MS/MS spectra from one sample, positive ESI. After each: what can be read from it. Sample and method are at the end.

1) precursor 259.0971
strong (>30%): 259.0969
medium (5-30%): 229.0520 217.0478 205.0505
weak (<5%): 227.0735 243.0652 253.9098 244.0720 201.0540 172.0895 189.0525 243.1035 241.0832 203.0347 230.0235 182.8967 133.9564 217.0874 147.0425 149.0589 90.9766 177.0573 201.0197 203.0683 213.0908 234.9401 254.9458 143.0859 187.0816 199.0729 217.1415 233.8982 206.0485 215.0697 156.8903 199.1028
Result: Ion formula C15H15O4+; adduct and structure open. Confidence 1.00. Retention 11.8 min.
Peak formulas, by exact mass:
143.0859 = C11H11+
149.0589 = C9H9O2+
201.0540 = C12H9O3+ loss of C3H6O
203.0347 = C11H7O4+ loss of C4H8
205.0505 = C11H9O4+ loss of C4H6
213.0908 = C14H13O2+ loss of CH2O2
215.0697 = C13H11O3+ loss of C2H4O
217.0874 = C13H13O3+ loss of C2H2O
229.0520 = C13H9O4+ loss of C2H6
243.0652 = C14H11O4+ loss of CH4
259.0969 = C15H15O4+ (precursor)

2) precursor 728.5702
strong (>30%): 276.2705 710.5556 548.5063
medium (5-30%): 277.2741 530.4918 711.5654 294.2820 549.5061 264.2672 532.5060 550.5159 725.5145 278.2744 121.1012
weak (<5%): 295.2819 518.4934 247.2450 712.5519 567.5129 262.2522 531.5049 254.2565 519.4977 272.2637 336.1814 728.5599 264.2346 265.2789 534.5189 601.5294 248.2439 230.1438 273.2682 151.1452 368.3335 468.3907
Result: [M+H]+ of HexCer 35:2;O3, C41H77NO9. Confidence 0.95. Retention 11.9 min.
Peak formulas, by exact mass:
121.1012 = C9H13+
264.2672 = C18H34N+
276.2705 = C19H34N+
294.2820 = C19H36NO+
518.4934 = C34H64NO2+
532.5060 = C35H66NO2+
548.5063 = C35H66NO3+
549.5061 = C39H65O+
550.5159 = C35H68NO3+
710.5556 = C41H76NO8+ loss of H2O

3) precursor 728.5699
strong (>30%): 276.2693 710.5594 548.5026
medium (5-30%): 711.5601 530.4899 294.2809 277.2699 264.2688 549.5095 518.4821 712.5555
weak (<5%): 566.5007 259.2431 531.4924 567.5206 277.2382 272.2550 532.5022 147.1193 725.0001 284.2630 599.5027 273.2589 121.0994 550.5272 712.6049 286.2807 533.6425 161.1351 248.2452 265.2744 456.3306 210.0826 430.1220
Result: [M+H]+ of HexCer 35:2;O3, C41H77NO9. Confidence 0.95. Retention 11.9 min.
Peak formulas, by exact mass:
259.2431 = C19H31+
264.2688 = C18H34N+
276.2693 = C19H34N+
294.2809 = C19H36NO+
518.4821 = C30H64NO5+
548.5026 = C35H66NO3+
710.5594 = C41H76NO8+ loss of H2O

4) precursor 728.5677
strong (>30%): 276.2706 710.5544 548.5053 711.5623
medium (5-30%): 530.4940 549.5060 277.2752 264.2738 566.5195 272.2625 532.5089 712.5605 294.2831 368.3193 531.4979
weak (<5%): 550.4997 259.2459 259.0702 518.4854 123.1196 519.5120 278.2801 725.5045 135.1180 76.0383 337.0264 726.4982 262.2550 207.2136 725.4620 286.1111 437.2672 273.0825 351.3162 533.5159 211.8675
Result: [M+H]+ of HexCer 35:2;O3, C41H77NO9. Confidence 0.96. Retention 11.9 min.
Peak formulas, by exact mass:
276.2706 = C19H34N+
368.3193 = C22H42NO3+
530.4940 = C35H64NO2+
532.5089 = C35H66NO2+
548.5053 = C35H66NO3+
550.4997 = C38H64NO+
566.5195 = C35H68NO4+
710.5544 = C41H76NO8+ loss of H2O

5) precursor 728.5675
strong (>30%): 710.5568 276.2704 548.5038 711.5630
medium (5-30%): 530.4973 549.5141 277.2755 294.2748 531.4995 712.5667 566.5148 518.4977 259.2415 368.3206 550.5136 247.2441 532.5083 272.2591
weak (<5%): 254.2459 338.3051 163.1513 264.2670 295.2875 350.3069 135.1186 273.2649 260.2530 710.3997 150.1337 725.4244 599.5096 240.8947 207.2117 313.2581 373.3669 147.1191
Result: [M+H]+ of HexCer 35:2;O3, C41H77NO9. Confidence 0.96. Retention 12.0 min.
Peak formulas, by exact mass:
247.2441 = C18H31+
259.2415 = C19H31+
272.2591 = C16H34NO2+
276.2704 = C19H34N+
338.3051 = C21H40NO2+
518.4977 = C34H64NO2+
530.4973 = C35H64NO2+
532.5083 = C35H66NO2+
548.5038 = C35H66NO3+
566.5148 = C35H68NO4+
710.5568 = C41H76NO8+ loss of H2O

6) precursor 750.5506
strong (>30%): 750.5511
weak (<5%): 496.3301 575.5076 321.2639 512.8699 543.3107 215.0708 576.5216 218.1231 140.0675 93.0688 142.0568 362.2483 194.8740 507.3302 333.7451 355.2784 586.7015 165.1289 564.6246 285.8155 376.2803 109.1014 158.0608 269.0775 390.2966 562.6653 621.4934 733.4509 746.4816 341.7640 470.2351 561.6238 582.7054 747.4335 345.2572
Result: [M+Na]+ of HexCer 35:2;O3, C41H77NO9. This ion alone may not settle the call. Confidence 0.91. Retention 12.0 min.
Peak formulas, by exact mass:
109.1014 = C8H13+
140.0675 = C5H11NNaO2+
158.0608 = C10H8NO+
165.1289 = C11H17O+
215.0708 = C13H11O3+
321.2639 = C17H37O5+
376.2803 = C21H39NNaO3+
390.2966 = C22H41NNaO3+
470.2351 = C21H37NNaO9+
507.3302 = C27H48NaO7+
576.5216 = C33H70NO6+
621.4934 = C34H69O9+
750.5511 = C41H77NNaO9+ (precursor)

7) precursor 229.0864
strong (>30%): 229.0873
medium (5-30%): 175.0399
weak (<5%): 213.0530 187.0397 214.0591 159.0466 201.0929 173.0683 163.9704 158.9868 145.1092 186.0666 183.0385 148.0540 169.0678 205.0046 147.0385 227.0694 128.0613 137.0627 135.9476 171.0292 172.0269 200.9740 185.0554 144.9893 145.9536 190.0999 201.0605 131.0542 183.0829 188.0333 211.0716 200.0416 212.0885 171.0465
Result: Ion formula C14H13O3+; adduct and structure open. Confidence 1.00. Retention 12.0 min.
Peak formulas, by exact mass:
175.0399 = C10H7O3+ loss of C4H6
187.0397 = C11H7O3+ loss of C3H6
201.0929 = C13H13O2+ loss of CO
229.0873 = C14H13O3+ (precursor)
Possible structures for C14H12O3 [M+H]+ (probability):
0.09 Seselin, CC1(C)C=Cc2c(ccc3ccc(=O)oc23)O1
0.06 angenomalin, C=C(C)C1Cc2c(ccc3ccc(=O)oc23)O1
0.85 something else

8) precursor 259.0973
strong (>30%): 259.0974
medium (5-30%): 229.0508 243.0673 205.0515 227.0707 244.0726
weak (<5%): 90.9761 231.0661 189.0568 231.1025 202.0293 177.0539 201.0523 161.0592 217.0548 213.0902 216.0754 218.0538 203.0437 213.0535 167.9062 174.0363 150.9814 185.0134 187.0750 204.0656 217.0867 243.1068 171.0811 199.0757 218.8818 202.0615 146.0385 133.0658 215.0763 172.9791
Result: Ion formula C15H15O4+; adduct and structure open. Confidence 0.99. Retention 12.4 min.
Peak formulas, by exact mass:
133.0658 = C9H9O+
161.0592 = C10H9O2+ loss of C5H6O2
171.0811 = C12H11O+ loss of C3H4O3
177.0539 = C10H9O3+ loss of C5H6O
187.0750 = C12H11O2+ loss of C3H4O2
189.0568 = C11H9O3+ loss of C4H6O
199.0757 = C13H11O2+ loss of C2H4O2
205.0515 = C11H9O4+ loss of C4H6
213.0535 = C13H9O3+ loss of C2H6O
213.0902 = C14H13O2+ loss of CH2O2
217.0867 = C13H13O3+ loss of C2H2O
227.0707 = C14H11O3+ loss of CH4O
229.0508 = C13H9O4+ loss of C2H6
231.0661 = C13H11O4+ loss of C2H4
231.1025 = C14H15O3+ loss of CO
243.0673 = C14H11O4+ loss of CH4
259.0974 = C15H15O4+ (precursor)

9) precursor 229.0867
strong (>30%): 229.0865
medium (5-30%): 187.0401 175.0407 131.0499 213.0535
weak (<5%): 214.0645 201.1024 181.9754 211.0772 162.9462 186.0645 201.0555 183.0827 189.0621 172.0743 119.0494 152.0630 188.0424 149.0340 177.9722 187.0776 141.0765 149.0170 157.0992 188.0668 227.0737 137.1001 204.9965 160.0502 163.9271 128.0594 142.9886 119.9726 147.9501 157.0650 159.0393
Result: Ion formula C14H13O3+; adduct and structure open. Confidence 1.00. Retention 12.5 min.
Peak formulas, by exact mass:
119.0494 = C8H7O+
131.0499 = C9H7O+ loss of C5H6O2
157.0650 = C11H9O+ loss of C3H4O2
175.0407 = C10H7O3+ loss of C4H6
187.0401 = C11H7O3+ loss of C3H6
201.0555 = C12H9O3+ loss of C2H4
211.0772 = C14H11O2+ loss of H2O
213.0535 = C13H9O3+ loss of CH4
229.0865 = C14H13O3+ (precursor)
Possible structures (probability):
0.18 Seselin, CC1(C)C=Cc2c(ccc3ccc(=O)oc23)O1 as [M+H]+
0.05 Marmesin, CC(C)(O)C1Cc2cc3ccc(=O)oc3cc2O1 as [M+H-H2O]+
0.04 angenomalin, C=C(C)C1Cc2c(ccc3ccc(=O)oc23)O1 as [M+H]+
0.73 something else

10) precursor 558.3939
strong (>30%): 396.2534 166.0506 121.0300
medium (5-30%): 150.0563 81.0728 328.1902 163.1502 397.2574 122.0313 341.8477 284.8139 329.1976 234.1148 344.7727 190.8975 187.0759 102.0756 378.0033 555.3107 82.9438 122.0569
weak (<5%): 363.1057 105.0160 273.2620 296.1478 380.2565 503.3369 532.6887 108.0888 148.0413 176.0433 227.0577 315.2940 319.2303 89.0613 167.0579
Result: Unknown. Retention 12.5 min.

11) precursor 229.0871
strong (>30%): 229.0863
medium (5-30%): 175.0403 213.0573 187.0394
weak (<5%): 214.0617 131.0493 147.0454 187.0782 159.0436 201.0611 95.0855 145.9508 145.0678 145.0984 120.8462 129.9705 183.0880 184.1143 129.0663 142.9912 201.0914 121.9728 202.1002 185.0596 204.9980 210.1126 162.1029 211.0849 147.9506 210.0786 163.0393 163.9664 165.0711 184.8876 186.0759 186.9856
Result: Ion formula C14H13O3+; adduct and structure open. Likely class: Coumarins and derivatives. Confidence 0.95. Retention 12.5 min.
Peak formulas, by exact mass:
131.0493 = C9H7O+ loss of C5H6O2
147.0454 = C9H7O2+ loss of C5H6O
159.0436 = C10H7O2+ loss of C4H6O
163.0393 = C9H7O3+ loss of C5H6
165.0711 = C13H9+ loss of CH2O2 + H2O
175.0403 = C10H7O3+ loss of C4H6
185.0596 = C12H9O2+ loss of C2H4O
187.0394 = C11H7O3+ loss of C3H6
201.0914 = C13H13O2+ loss of CO
229.0863 = C14H13O3+ (precursor)

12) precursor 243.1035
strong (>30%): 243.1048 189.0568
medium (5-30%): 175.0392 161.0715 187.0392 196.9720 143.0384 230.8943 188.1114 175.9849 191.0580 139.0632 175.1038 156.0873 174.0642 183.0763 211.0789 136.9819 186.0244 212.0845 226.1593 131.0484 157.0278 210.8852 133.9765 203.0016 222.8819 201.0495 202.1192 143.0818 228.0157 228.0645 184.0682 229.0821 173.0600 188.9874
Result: No annotation. Retention 13.1 min.

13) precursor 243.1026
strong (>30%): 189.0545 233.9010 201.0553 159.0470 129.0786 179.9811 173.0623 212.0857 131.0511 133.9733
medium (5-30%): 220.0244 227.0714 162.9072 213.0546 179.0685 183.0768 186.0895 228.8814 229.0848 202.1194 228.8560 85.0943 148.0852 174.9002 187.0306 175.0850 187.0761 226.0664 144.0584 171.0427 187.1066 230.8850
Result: Unassigned. Retention 13.2 min.

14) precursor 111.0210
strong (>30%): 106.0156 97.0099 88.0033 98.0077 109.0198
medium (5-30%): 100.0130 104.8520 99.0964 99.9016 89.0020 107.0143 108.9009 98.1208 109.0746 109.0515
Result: Not annotated. Retention 13.6 min.

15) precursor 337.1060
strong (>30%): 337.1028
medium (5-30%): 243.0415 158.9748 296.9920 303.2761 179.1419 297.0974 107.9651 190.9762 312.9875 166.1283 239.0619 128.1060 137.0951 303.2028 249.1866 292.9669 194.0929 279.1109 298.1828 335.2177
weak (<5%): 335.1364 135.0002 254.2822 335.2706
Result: No annotation. Retention 14.2 min.

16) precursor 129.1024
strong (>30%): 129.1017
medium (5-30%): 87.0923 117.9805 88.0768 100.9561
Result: Ion formula C6H13N2O+; adduct and structure open. Confidence 1.00. Retention 14.6 min.
Peak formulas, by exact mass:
87.0923 = C4H11N2+ loss of C2H2O
88.0768 = C4H10NO+ loss of C2H3N
129.1017 = C6H13N2O+ (precursor)

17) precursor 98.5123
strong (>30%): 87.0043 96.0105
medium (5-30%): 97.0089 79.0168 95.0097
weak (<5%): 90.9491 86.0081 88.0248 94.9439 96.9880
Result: No confident match or formula. Retention 14.7 min.

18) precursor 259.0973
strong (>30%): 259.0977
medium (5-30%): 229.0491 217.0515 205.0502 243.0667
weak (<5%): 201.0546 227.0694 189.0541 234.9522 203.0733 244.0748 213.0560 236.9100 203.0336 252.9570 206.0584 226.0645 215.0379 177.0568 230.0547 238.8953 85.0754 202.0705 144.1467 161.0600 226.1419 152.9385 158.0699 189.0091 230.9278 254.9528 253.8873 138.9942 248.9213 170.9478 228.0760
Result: Ion formula C15H15O4+; adduct and structure open. Confidence 1.00. Retention 14.9 min.
Peak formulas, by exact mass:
161.0600 = C10H9O2+ loss of C5H6O2
189.0541 = C11H9O3+ loss of C4H6O
201.0546 = C12H9O3+ loss of C3H6O
203.0336 = C11H7O4+ loss of C4H8
205.0502 = C11H9O4+ loss of C4H6
213.0560 = C13H9O3+ loss of C2H6O
217.0515 = C12H9O4+ loss of C3H6
227.0694 = C14H11O3+ loss of CH4O
229.0491 = C13H9O4+ loss of C2H6
243.0667 = C14H11O4+ loss of CH4
259.0977 = C15H15O4+ (precursor)

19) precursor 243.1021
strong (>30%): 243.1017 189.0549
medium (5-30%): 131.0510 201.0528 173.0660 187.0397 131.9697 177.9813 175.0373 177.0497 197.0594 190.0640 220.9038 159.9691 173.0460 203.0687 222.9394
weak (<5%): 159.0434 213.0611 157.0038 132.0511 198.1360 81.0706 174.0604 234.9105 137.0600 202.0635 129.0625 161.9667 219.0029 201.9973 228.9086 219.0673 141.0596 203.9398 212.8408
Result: Ion formula C15H15O3+; adduct and structure open. Likely class: Coumarins and derivatives. Confidence 0.99. Retention 14.9 min.
Peak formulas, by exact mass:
81.0706 = C6H9+
137.0600 = C8H9O2+
159.0434 = C10H7O2+ loss of C5H8O
187.0397 = C11H7O3+ loss of C4H8
189.0549 = C11H9O3+ loss of C4H6
197.0594 = C13H9O2+ loss of C2H6O
243.1017 = C15H15O3+ (precursor)
Possible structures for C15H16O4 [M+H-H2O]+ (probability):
0.18 Auraptenol, C=C(C)C(O)Cc1c(OC)ccc2ccc(=O)oc12
0.03 Isomeranzin, COc1ccc2ccc(=O)oc2c1CC(=O)C(C)C
0.79 something else

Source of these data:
Sample origin: Citrus sinensis
MS platform: maXis 4G
Preparation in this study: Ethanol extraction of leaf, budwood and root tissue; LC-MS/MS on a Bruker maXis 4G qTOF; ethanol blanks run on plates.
Setting: orchard grove
Material: Roots
Strain: Parson Brown scion
Genotype: rootstock Sour Orange
Disease rating: 3.5
Health: Sick
Extract: ethanol
Data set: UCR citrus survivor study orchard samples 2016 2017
